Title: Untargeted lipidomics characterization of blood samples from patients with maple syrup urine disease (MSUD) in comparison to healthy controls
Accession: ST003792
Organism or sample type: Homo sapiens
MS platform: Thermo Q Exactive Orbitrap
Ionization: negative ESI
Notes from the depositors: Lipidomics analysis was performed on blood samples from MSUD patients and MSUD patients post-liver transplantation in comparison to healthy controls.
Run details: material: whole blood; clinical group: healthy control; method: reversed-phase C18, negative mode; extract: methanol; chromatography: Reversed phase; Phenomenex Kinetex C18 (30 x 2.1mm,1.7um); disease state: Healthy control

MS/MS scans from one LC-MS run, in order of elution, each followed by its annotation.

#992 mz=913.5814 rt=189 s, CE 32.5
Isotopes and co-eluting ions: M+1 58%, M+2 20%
78.9575/50; 96.9680/14; 110.9597/11; 152.9948/40 C3H6O5P-; 223.0010/24 C6H8O7P-; 241.0110/83 C6H10O8P-; 283.2635/100 C18H35O2-; 303.2330/31 C20H31O2-; 311.2967/27; 311.7495/14; 331.2644/66 C22H35O2-; 419.2587/26 C28H35O3-; 434.4789/16; 637.2943/15; 913.5815/72 C49H86O13P- precursor
Call: Level 3: PI 40:4 | C49H87O13P | [M-H]-. Sum composition; the individual chains are not resolved.

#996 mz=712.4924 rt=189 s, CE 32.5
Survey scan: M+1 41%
56.9079/2; 59.0122/2; 77.0398/2; 78.9577/4; 121.9991/3; 140.0113/5 C2H7NO4P-; 180.8367/3; 196.0364/4; 253.2176/17 C16H29O2-; 255.2326/45 C16H31O2-; 277.2172/100 C18H29O2-; 279.2330/32 C18H31O2-; 291.6848/3; 305.2473/7 C20H33O2-; 381.3068/3; 634.7629/3
Call: PE 34:3, C39H72NO8P, [M-H]-; phosphatidylethanolamine by its class-specific fragments.

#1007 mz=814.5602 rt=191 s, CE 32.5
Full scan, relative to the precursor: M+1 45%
59.0122/10; 78.9574/51; 87.0073/4; 96.9681/8; 113.0231/12; 152.9946/73 C3H6O5P-; 168.0420/7 C4H11NO4P-; 255.2339/20; 277.2171/31 C18H29O2-; 279.2327/17 C18H31O2-; 281.2484/18 C18H33O2-; 283.2642/100 C18H35O2-; 284.2675/11; 305.2502/7; 307.2639/30 C20H35O2-; 309.2795/28 C20H37O2-; 311.2955/9 C20H39O2-; 419.2572/21 C28H35O3-; 437.2684/6 C28H37O4-; 443.2564/4 C23H40O6P-; 445.2728/8 C30H37O3-; 727.5336/7
Call: [M-H]- of PS 38:2, C44H82NO10P.

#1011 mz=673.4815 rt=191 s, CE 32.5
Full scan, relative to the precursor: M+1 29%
78.9575/54; 129.0727/6; 140.0103/6; 152.9948/65 C3H6O5P-; 225.1437/6; 255.2327/100 C16H31O2-; 280.2357/8; 281.2484/32 C18H33O2-; 294.3028/7; 391.2268/16; 399.3976/8 C29H51-; 518.2667/7; 646.2762/7
Call: Head-group and chain ions give phosphatidic acid: PA 16:0_18:1, C37H71O8P, [M-H]-.

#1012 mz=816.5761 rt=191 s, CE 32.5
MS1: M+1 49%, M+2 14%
59.0123/12; 78.9575/3; 168.0421/4; 224.0688/3; 255.2327/39 C16H31O2-; 279.2327/100 C18H31O2-; 480.3098/2; 742.5393/3
Call: C44H83NO10P-; most likely C42H80NO8P as [M+CH3COO]-. No structure assigned.

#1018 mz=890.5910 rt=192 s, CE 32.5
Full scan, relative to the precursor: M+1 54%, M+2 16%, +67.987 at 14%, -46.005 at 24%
78.9575/31; 125.8663/12; 152.9945/35 C3H6O5P-; 229.1977/12; 281.2491/100; 283.2432/31 C21H31-; 327.2329/51 C22H31O2-; 329.2517/13; 363.3271/43 C24H43O2-; 421.2183/12; 556.9344/14; 600.5248/11; 793.2969/12; 816.5487/14
Call: PC 18:1_22:6, C48H82NO8P, [M+CH3COO]-; phosphatidylcholine by its class-specific fragments.

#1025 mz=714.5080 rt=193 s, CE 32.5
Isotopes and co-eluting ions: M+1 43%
78.9574/4; 140.0105/6 C2H7NO4P-; 196.0371/3; 253.2171/4 C16H29O2-; 255.2327/40 C16H31O2-; 279.2327/100 C18H31O2-; 281.2484/9 C18H33O2-
Call: Lipid: PE 16:0_18:2 (C39H74NO8P, [M-H]-).

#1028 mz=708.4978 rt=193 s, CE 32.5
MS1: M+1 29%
59.0122/4; 78.9574/16; 140.0104/4; 196.0371/6 C5H11NO5P-; 196.0915/2; 225.2219/2; 239.2385/2; 259.2422/10 C19H31-; 267.2703/3; 268.2742/3; 303.2328/100 C20H31O2-; 303.2680/4; 403.2617/4; 404.2605/7; 422.2686/15
Call: C40H71NO7P-; most likely C40H72NO7P as [M-H]-. No structure assigned. Class: Glycerophospholipids.

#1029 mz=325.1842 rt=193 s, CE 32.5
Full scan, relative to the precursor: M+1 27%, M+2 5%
170.0029/1; 179.0185/1; 183.0113/10 C8H7O3S- loss of C10H22; 184.0196/1; 325.1843/100 C18H29O3S- precursor
Call: C18H29O3S-; most likely C18H30O3S as [M-H]-. No structure assigned.
Structure candidates for C18H30O3S [M-H]-, most likely first: Dodecylbenzenesulfonic acid, CCCCCCCCCCCCc1ccc(S(=O)(=O)O)cc1 (0.30) | 4-dodecan-3-ylbenzenesulfonic acid, CCCCCCCCCC(CC)c1ccc(S(=O)(=O)O)cc1 (0.15) | 2-dodecylbenzenesulfonic acid, CCCCCCCCCCCCc1ccccc1S(=O)(=O)O (0.04) | not listed (0.51)

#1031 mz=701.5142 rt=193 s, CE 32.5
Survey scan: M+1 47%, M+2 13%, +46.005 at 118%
59.0122/3; 78.9574/32; 96.9682/5; 152.9947/57 C3H6O5P-; 281.2485/36 C18H33O2-; 283.2643/100 C18H35O2-; 417.2415/2; 419.2568/13 C21H40O6P-; 437.2686/6
Call: Lipid: PA 18:0_18:1 (C39H75O8P, [M-H]-).

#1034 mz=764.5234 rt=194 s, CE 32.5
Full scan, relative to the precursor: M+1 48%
59.0123/6; 78.9574/10; 140.0104/14 C6H4O4-•; 196.0372/10 C5H11NO5P-; 205.1951/3; 255.2328/23 C16H31O2-; 259.2430/12 C19H31-; 281.2485/89 C18H33O2-; 303.2329/100 C20H31O2-; 329.2486/27 C22H33O2-; 478.2921/4 C23H45NO7P-
Call: Level 3: PE 18:1_20:4 | C43H76NO8P | [M-H]-.

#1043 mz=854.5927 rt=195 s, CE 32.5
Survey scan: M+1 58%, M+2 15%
71.9945/4; 78.9576/6; 86.0341/5; 168.0426/11 C4H11NO4P-; 259.2434/8 C19H31-; 269.2495/46; 303.2328/100 C20H31O2-; 305.2487/6 C20H33O2-
Call: C47H85NO10P-; most likely C46H84NO8P as [M+HCOO]-. No structure assigned.
